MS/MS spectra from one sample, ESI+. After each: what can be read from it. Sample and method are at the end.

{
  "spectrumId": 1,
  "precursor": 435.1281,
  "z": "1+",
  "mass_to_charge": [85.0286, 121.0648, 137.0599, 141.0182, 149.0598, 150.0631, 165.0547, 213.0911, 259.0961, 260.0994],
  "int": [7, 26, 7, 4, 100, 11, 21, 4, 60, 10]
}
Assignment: Likely formula C21H22O10 ([M+H]+, ion C21H23O10+). (p = 0.95). Observed at 3.0 min.
Annotated peaks: 259.0961 C15H15O4+ | 213.0911 C14H13O2+ | 165.0547 C9H9O3+ | 149.0598 C9H9O2+ | 141.0182 C6H5O4+ | 137.0599 C8H9O2+ | 121.0648 C8H9O+ | 85.0286 C4H5O2+
Structure candidates for C21H22O10 [M+H]+, most likely first: CC(C(=O)c1ccc(OC2OC(C(=O)O)C(O)C(O)C2O)cc1O)c1ccc(O)cc1, p=0.23 | other, p=0.77

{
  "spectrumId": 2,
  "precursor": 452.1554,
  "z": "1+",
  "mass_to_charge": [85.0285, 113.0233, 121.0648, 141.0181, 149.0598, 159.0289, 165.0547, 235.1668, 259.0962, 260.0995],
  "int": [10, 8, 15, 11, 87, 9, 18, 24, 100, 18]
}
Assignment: Likely formula C21H22O10 ([M+NH4]+, ion C21H26NO10+). (p = 0.96). Observed at 3.1 min.
Annotated peaks: 259.0962 C15H15O4+ | 165.0547 C9H9O3+ | 159.0289 C6H7O5+ | 149.0598 C9H9O2+ | 141.0181 C6H5O4+ | 121.0648 C8H9O+ | 113.0233 C5H5O3+ | 85.0285 C4H5O2+
Structure candidates for C21H22O10 [M+NH4]+, most likely first: CC(C(=O)c1ccc(OC2OC(C(=O)O)C(O)C(O)C2O)cc1O)c1ccc(O)cc1, p=0.16 | O=C(CCc1ccccc1O)c1cc(O)ccc1OC1OC(C(=O)O)C(O)C(O)C1O, p=0.05 | O=C(CCc1ccccc1O)c1cc(OC2OC(C(=O)O)C(O)C(O)C2O)ccc1O, p=0.04 | other, p=0.75

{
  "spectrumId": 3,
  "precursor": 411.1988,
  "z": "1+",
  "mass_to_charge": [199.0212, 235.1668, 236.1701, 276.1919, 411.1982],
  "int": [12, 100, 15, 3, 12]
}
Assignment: Likely formula C19H32O8 ([M+Na]+, ion C19H32NaO8+). (p = 0.96). Observed at 3.1 min.
Annotated peaks: 411.1982 C19H32NaO8+ (precursor) | 235.1668 C13H24NaO2+ | 199.0212 C6H8NaO6+

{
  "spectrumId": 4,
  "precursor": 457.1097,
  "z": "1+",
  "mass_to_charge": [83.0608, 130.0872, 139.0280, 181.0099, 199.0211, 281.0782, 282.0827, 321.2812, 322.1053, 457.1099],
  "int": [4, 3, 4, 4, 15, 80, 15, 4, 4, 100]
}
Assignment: Likely formula C21H22O10 ([M+Na]+, ion C21H22NaO10+). (p = 0.96). Observed at 3.1 min.
Annotated peaks: 457.1099 C21H22NaO10+ (precursor) | 281.0782 C15H14NaO4+ | 199.0211 C6H8NaO6+ | 181.0099 C6H6NaO5+

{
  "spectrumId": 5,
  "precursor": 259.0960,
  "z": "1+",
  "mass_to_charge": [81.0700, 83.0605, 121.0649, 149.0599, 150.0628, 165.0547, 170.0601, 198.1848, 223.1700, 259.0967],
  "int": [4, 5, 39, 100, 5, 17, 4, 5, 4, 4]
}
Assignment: [M+H]+ of C15H14O4: O-Desmethylangolensin, CC(C(=O)c1ccc(O)cc1O)c1ccc(O)cc1. Likely class: Stilbenes. (p = 0.95). Observed at 3.1 min.
Annotated peaks: 259.0967 C15H15O4+ (precursor) | 165.0547 C9H9O3+ from *C(C)C(=O)c1ccc(O)cc1O | 149.0599 C9H9O2+ from *C(=O)C(C)c1ccc(O)cc1 | 121.0649 C8H9O+ from *C(C)c1ccc(O)cc1
Structure candidates for C15H14O4 [M+H]+, most likely first: O-Desmethylangolensin, CC(C(=O)c1ccc(O)cc1O)c1ccc(O)cc1, p=0.95 | other, p=0.05

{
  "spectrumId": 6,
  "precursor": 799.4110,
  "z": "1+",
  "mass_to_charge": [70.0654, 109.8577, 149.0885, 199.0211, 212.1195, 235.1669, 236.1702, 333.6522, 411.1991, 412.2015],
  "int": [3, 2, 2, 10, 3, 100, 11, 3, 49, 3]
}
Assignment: No annotation. Observed at 3.1 min.

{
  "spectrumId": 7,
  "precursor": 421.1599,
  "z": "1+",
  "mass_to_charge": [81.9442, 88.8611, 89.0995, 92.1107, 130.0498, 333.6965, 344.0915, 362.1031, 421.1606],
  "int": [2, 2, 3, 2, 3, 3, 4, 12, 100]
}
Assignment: Unknown. Observed at 3.1 min.

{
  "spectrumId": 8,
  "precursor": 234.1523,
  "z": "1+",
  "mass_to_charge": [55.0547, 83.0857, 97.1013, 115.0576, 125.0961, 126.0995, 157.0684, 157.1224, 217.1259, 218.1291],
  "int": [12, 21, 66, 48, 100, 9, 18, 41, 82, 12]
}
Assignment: Likely formula C11H20O2S ([M+NH4]+, ion C11H24NO2S+). (p = 0.74). Observed at 3.1 min.
Annotated peaks: 217.1259 C11H21O2S+ (NH3 lost) | 157.1224 C9H17O2+ (C2H7NS lost) | 157.0684 C8H13OS+ (C3H11NO lost) | 125.0961 C8H13O+ | 115.0576 C6H11S+ | 97.1013 C7H13+ | 83.0857 C6H11+ | 55.0547 C4H7+

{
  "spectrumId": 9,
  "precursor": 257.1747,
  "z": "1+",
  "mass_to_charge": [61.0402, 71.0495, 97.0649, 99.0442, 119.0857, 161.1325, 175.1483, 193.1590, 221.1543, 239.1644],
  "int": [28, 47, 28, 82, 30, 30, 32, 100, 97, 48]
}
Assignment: Composition C14H25O4+; not identified further. (p = 0.99). Observed at 3.1 min.
Annotated peaks: 239.1644 C14H23O3+ (H2O lost) | 221.1543 C14H21O2+ (2 H2O lost) | 193.1590 C13H21O+ (CH2O2 + H2O lost) | 175.1483 C13H19+ (CH6O4 lost) | 161.1325 C12H17+ (C2H8O4 lost) | 119.0857 C9H11+ | 99.0442 C5H7O2+ | 97.0649 C6H9O+ | 71.0495 C4H7O+

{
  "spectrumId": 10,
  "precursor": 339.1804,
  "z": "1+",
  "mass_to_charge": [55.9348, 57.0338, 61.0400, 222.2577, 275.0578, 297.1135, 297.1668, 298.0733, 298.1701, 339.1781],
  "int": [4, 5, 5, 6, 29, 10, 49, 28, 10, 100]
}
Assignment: Not annotated. Observed at 3.1 min.

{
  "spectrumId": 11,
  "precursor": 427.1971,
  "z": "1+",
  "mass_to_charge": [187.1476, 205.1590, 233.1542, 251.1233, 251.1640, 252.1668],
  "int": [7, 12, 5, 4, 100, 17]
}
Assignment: Likely formula C19H32O9 ([M+Na]+, ion C19H32NaO9+). (p = 0.93). Observed at 3.1 min.
Annotated peaks: 251.1640 C15H23O3+ | 233.1542 C15H21O2+ | 205.1590 C14H21O+ | 187.1476 C14H19+

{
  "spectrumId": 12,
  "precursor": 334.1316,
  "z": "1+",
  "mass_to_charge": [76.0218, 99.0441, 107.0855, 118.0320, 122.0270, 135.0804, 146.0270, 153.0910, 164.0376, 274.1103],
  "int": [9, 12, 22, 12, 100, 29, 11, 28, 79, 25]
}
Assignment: Likely formula C14H23NO6S ([M+H]+, ion C14H24NO6S+). (p = 0.96). Observed at 3.2 min.
Annotated peaks: 274.1103 C12H20NO4S+ (C2H4O2 lost) | 164.0376 C5H10NO3S+ | 153.0910 C9H13O2+ | 146.0270 C5H8NO2S+ | 135.0804 C9H11O+ | 122.0270 C3H8NO2S+ | 118.0320 C4H8NOS+ | 107.0855 C8H11+ | 99.0441 C5H7O2+ | 76.0218 C2H6NS+
Structure candidates for C14H23NO6S [M+H]+, most likely first: CC(=O)NC(CSC1CC(=O)OC1CCCCCO)C(=O)O, p=0.08 | CCCCC(O)C1OC(=O)CC1SCC(NC(C)=O)C(=O)O (in silico), p=0.03 | other, p=0.89

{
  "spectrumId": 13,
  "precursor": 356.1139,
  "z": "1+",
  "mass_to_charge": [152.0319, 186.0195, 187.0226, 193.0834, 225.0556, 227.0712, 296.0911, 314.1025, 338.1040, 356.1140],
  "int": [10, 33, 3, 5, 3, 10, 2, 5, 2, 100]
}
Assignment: Likely formula C14H23NO6S ([M+Na]+, ion C14H23NNaO6S+). Likely class: Carboxylic acids and derivatives. (p = 0.99). Observed at 3.2 min.
Annotated peaks: 356.1140 C14H23NNaO6S+ (precursor) | 338.1040 C14H21NNaO5S+ (H2O lost) | 314.1025 C12H21NNaO5S+ (C2H2O lost) | 227.0712 C9H16NaO3S+ | 225.0556 C9H14NaO3S+ | 193.0834 C9H14NaO3+ | 152.0319 C5H7NNaO3+

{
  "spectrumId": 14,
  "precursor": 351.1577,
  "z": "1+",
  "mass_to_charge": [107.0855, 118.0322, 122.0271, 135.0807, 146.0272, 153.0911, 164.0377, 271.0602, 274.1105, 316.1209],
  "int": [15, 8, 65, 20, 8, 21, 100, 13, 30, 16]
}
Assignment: Likely formula C14H23NO6S ([M+NH4]+, ion C14H27N2O6S+). Likely class: Carboxylic acids and derivatives. (p = 0.99). Observed at 3.2 min.
Annotated peaks: 316.1209 C14H22NO5S+ (H2O + NH3 lost) | 274.1105 C12H20NO4S+ (C2H7NO2 lost) | 164.0377 C5H10NO3S+ | 153.0911 C9H13O2+ | 146.0272 C5H8NO2S+ | 135.0807 C9H11O+ | 122.0271 C3H8NO2S+ | 118.0322 C4H8NOS+ | 107.0855 C8H11+

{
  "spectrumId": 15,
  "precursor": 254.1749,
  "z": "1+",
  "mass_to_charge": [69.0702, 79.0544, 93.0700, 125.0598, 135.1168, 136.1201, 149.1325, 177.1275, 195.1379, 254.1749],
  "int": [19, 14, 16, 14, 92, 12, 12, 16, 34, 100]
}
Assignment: Composition C14H24NO3+; not identified further. (p = 0.99). Observed at 3.2 min.
Annotated peaks: 254.1749 C14H24NO3+ (precursor) | 195.1379 C12H19O2+ (C2H5NO lost) | 177.1275 C12H17O+ (C2H7NO2 lost) | 149.1325 C11H17+ | 135.1168 C10H15+ | 125.0598 C7H9O2+ | 93.0700 C7H9+ | 79.0544 C6H7+ | 69.0702 C5H9+

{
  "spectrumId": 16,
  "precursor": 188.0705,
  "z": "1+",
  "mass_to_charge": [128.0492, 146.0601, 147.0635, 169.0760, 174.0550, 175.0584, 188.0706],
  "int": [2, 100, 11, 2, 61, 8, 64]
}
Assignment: Composition C11H10NO2+; not identified further. (p = 1.00). Observed at 3.2 min.
Annotated peaks: 188.0706 C11H10NO2+ (precursor) | 174.0550 C10H8NO2+ (CH2 lost) | 146.0601 C9H8NO+ (C2H2O lost)

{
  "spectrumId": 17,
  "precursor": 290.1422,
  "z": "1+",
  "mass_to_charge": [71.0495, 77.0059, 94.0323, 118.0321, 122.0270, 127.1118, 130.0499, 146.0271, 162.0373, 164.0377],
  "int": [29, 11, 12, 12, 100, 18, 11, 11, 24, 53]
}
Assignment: Likely formula C13H23NO4S ([M+H]+, ion C13H24NO4S+). Likely class: Carboxylic acids and derivatives. (p = 0.93). Observed at 3.2 min.
Annotated peaks: 164.0377 C5H10NO3S+ | 146.0271 C5H8NO2S+ | 130.0499 C5H8NO3+ | 127.1118 C8H15O+ | 122.0270 C3H8NO2S+ | 118.0321 C4H8NOS+ | 94.0323 C2H8NOS+ | 77.0059 C2H5OS+ | 71.0495 C4H7O+

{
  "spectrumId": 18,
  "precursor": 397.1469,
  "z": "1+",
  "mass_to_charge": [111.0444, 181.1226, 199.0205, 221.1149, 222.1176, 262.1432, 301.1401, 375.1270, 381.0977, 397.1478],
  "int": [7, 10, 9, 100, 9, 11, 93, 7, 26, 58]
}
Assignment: Likely formula C17H26O9 ([M+Na]+, ion C17H26NaO9+). (p = 0.92). Observed at 3.3 min.
Annotated peaks: 397.1478 C17H26NaO9+ (precursor) | 301.1401 C16H22NaO4+ (CH4O5 lost) | 221.1149 C11H18NaO3+ | 199.0205 C6H8NaO6+ | 181.1226 C11H17O2+ | 111.0444 C6H7O2+

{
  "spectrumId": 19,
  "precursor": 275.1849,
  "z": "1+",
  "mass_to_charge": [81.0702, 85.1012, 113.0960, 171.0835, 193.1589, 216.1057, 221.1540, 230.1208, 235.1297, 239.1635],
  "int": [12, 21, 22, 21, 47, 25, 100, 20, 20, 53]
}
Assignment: Likely formula C14H26O5 ([M+H]+, ion C14H27O5+). (p = 0.96). Observed at 3.3 min.
Annotated peaks: 239.1635 C14H23O3+ (2 H2O lost) | 221.1540 C14H21O2+ (3 H2O lost) | 193.1589 C13H21O+ (CH6O4 lost) | 113.0960 C7H13O+ | 85.1012 C6H13+ | 81.0702 C6H9+
Structure candidates for C14H26O5 [M+H]+, most likely first: CCCCCCC(O)C(O)C(O)C1CCCC(=O)O1 (in silico), p=0.13 | CCCCCC(O)C1CC(O)C(CCCC(=O)O)O1, p=0.11 | other, p=0.76

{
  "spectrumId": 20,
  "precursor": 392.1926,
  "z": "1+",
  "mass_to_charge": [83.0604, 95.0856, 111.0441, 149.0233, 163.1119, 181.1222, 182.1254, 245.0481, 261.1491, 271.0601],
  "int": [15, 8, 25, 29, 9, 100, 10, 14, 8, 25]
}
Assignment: Likely formula C17H26O9 ([M+NH4]+, ion C17H30NO9+). (p = 0.92). Observed at 3.3 min.
Annotated peaks: 261.1491 C16H21O3+ | 181.1222 C11H17O2+ | 163.1119 C11H15O+ | 149.0233 C8H5O3+ | 111.0441 C6H7O2+ | 95.0856 C7H11+

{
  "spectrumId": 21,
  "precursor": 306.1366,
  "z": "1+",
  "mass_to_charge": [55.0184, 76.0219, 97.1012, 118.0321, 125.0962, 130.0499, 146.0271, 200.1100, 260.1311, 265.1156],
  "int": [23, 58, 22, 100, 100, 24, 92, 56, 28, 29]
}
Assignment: Likely formula C13H23NO5S ([M+H]+, ion C13H24NO5S+). Likely class: Carboxylic acids and derivatives. (p = 0.95). Observed at 3.3 min.
Annotated peaks: 260.1311 C12H22NO3S+ (CH2O2 lost) | 200.1100 C10H18NOS+ | 146.0271 C5H8NO2S+ | 130.0499 C5H8NO3+ | 125.0962 C8H13O+ | 118.0321 C4H8NOS+ | 97.1012 C7H13+ | 76.0219 C2H6NS+ | 55.0184 C3H3O+

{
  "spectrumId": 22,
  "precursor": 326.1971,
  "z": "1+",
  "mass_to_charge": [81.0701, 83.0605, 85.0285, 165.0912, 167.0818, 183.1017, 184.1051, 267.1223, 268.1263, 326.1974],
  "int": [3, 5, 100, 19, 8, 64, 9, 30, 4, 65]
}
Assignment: [M+H]+ of CAR 10:3;O, C17H27NO5 (rule-based lipid annotation). Observed at 3.3 min.
Annotated peaks: 326.1974 C17H28NO5+ (precursor) | 267.1223 C14H19O5+ (C3H9N lost) | 183.1017 C10H15O3+ | 165.0912 C10H13O2+ | 85.0285 C4H5O2+

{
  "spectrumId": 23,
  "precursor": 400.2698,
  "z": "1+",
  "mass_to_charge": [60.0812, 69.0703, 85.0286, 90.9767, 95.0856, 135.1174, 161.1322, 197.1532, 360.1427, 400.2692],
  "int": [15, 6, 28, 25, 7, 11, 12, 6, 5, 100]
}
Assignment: [M+H]+ of CAR 14:2;O2, C21H37NO6 (rule-based lipid annotation). Observed at 3.4 min.
Annotated peaks: 400.2692 C21H38NO6+ (precursor) | 197.1532 C12H21O2+ | 161.1322 C12H17+ | 135.1174 C10H15+ | 95.0856 C7H11+ | 85.0286 C4H5O2+ | 69.0703 C5H9+ | 60.0812 C3H10N+

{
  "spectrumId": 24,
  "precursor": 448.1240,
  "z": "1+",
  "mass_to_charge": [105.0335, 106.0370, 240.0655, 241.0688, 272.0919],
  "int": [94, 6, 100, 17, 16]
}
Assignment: Likely formula C21H21NO10 ([M+H]+, ion C21H22NO10+). (p = 0.98). Observed at 3.4 min.
Annotated peaks: 272.0919 C15H14NO4+ | 240.0655 C14H10NO3+ | 105.0335 C7H5O+

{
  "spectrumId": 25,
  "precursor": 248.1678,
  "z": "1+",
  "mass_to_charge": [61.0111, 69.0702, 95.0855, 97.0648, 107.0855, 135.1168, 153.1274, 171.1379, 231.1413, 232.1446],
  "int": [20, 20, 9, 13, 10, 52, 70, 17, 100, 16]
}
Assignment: Composition C12H26NO2S+; not identified further. (p = 0.98). Observed at 3.4 min.
Annotated peaks: 231.1413 C12H23O2S+ (NH3 lost) | 171.1379 C10H19O2+ (C2H7NS lost) | 153.1274 C10H17O+ (C2H9NOS lost) | 135.1168 C10H15+ | 107.0855 C8H11+ | 97.0648 C6H9O+ | 95.0855 C7H11+ | 69.0702 C5H9+ | 61.0111 C2H5S+

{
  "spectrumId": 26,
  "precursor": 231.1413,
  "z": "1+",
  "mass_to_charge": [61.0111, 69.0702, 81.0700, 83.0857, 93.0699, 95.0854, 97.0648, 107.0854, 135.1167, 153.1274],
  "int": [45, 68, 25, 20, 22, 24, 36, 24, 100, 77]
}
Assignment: Composition C12H23O2S+; not identified further. (p = 0.99). Observed at 3.5 min.
Annotated peaks: 153.1274 C10H17O+ (C2H6OS lost) | 135.1167 C10H15+ (C2H8O2S lost) | 107.0854 C8H11+ | 97.0648 C6H9O+ | 95.0854 C7H11+ | 93.0699 C7H9+ | 83.0857 C6H11+ | 81.0700 C6H9+ | 69.0702 C5H9+ | 61.0111 C2H5S+

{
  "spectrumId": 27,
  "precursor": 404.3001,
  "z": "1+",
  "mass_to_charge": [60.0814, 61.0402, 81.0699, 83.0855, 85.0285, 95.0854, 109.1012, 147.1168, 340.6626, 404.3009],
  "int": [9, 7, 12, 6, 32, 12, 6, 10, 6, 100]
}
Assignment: [M+H]+ of CAR 14:0;O2, C21H41NO6 (rule-based lipid annotation). Observed at 3.6 min.
Annotated peaks: 404.3009 C21H42NO6+ (precursor) | 147.1168 C11H15+ | 109.1012 C8H13+ | 95.0854 C7H11+ | 85.0285 C4H5O2+ | 83.0855 C6H11+ | 81.0699 C6H9+ | 60.0814 C3H10N+

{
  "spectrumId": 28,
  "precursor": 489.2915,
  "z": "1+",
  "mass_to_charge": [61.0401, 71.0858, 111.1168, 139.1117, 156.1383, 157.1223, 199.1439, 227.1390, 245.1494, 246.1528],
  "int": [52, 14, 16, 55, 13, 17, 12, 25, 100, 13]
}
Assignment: Composition C22H41N4O8+; not identified further. Likely class: Carboxylic acids and derivatives. (p = 0.92). Observed at 3.6 min.
Annotated peaks: 245.1494 C11H21N2O4+ | 227.1390 C11H19N2O3+ | 199.1439 C10H19N2O2+ | 157.1223 C9H17O2+ | 156.1383 C9H18NO+ | 139.1117 C9H15O+ | 111.1168 C8H15+ | 71.0858 C5H11+

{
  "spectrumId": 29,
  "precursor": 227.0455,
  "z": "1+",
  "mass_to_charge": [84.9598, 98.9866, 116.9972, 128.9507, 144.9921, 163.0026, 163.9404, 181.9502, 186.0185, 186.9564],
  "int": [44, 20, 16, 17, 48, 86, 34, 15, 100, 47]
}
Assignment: Not annotated. Observed at 3.7 min.

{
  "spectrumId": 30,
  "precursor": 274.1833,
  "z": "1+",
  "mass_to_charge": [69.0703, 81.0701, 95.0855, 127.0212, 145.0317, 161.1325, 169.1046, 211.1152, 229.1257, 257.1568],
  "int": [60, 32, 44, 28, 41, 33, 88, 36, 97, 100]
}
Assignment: Composition C14H28NO2S+; not identified further. (p = 0.93). Observed at 3.8 min.
Annotated peaks: 257.1568 C14H25O2S+ (NH3 lost) | 229.1257 C12H21O2S+ (C2H7N lost) | 211.1152 C12H19OS+ (C2H9NO lost) | 169.1046 C10H17S+ | 161.1325 C12H17+ | 145.0317 C6H9O2S+ | 127.0212 C6H7OS+ | 95.0855 C7H11+ | 81.0701 C6H9+ | 69.0703 C5H9+

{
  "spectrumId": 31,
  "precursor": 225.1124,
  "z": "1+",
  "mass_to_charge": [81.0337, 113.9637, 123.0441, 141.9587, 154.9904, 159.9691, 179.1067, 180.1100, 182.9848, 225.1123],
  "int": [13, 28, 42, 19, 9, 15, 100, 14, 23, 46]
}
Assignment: Likely formula C12H16O4 ([M+H]+, ion C12H17O4+). (p = 0.98). Observed at 3.8 min.
Annotated peaks: 225.1123 C12H17O4+ (precursor) | 179.1067 C11H15O2+ (CH2O2 lost) | 123.0441 C7H7O2+ | 81.0337 C5H5O+

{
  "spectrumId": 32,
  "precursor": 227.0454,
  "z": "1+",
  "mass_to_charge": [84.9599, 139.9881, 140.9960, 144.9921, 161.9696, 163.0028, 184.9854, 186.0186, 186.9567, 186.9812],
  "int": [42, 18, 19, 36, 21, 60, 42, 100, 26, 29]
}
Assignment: No annotation. Observed at 4.7 min.

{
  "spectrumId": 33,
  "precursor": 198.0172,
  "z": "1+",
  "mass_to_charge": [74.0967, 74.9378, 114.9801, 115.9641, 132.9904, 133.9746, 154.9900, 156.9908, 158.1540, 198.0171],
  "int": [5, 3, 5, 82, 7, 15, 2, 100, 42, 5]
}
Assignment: Unknown. Observed at 5.2 min.

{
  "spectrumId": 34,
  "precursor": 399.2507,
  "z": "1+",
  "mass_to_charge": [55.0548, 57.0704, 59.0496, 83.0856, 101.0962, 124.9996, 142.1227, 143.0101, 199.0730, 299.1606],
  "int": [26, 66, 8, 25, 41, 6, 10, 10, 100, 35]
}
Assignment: Composition C18H40O7P+; not identified further. Likely class: Organic phosphoric acids and derivatives. (p = 1.00). Observed at 5.2 min.
Annotated peaks: 299.1606 C12H28O6P+ | 199.0730 C6H16O5P+ | 143.0101 C2H8O5P+ | 124.9996 C2H6O4P+ | 101.0962 C6H13O+ | 83.0856 C6H11+ | 59.0496 C3H7O+ | 57.0704 C4H9+ | 55.0548 C4H7+

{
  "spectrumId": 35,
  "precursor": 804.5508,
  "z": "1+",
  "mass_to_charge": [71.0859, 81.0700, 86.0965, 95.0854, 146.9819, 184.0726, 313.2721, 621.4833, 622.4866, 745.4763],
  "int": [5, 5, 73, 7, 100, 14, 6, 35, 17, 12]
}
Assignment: Likely formula C44H80NO8P ([M+Na]+, ion C44H80NNaO8P+). Likely class: Glycerophospholipids. (p = 0.91). Observed at 5.3 min.
Annotated peaks: 745.4763 C41H71NaO8P+ (C3H9N lost) | 146.9819 C2H5NaO4P+ | 95.0854 C7H11+ | 86.0965 C5H12N+ | 81.0700 C6H9+ | 71.0859 C5H11+

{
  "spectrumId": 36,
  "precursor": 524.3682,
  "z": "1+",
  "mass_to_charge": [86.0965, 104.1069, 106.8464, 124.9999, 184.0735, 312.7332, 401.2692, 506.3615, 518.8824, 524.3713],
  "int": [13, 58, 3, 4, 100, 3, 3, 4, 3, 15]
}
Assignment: Lipid LPC 18:0 (C26H54NO7P, [M+H]+), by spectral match. Belongs to lysophosphatidylcholine. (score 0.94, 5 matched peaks). Observed at 5.4 min.
Annotated peaks: 524.3713 C26H55NO7P+ (precursor) | 506.3615 C26H53NO6P+ (H2O lost) | 184.0735 C5H15NO4P+ | 124.9999 C2H6O4P+ | 104.1069 C5H14NO+ | 86.0965 C5H12N+

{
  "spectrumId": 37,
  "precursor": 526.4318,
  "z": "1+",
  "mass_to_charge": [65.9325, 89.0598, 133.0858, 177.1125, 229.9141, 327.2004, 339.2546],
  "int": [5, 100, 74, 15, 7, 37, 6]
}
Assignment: Likely formula C27H56O8 ([M+NH4]+, ion C27H60NO8+). Likely class: Organooxygen compounds. (p = 0.98). Observed at 5.5 min.
Annotated peaks: 327.2004 C14H31O8+
Structure candidates for C27H56O8 [M+NH4]+, most likely first: CCCCCCCCCCCCCOCCOCCOCCOCCOCCOCCOCCO, p=0.19 | CCCCCCCCCCCC(C)OCCOCCOCCOCCOCCOCCOCCO (in silico), p=0.10 | other, p=0.71

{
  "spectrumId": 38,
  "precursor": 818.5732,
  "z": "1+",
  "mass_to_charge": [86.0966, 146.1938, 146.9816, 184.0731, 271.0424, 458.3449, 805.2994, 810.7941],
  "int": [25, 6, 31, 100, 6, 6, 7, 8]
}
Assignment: Composition C45H82NNaO8P+; not identified further. (p = 0.97). Observed at 5.6 min.
Annotated peaks: 146.9816 C2H5NaO4P+ | 86.0966 C5H12N+

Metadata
Species: Rattus norvegicus
MS platform: Q Exactive
Preparation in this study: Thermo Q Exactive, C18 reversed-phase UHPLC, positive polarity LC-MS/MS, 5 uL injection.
Method: C18 RP-UHPLC, Q Exactive, positive mode
Material: urine
Tags: Urine, Plasma, metabolomics
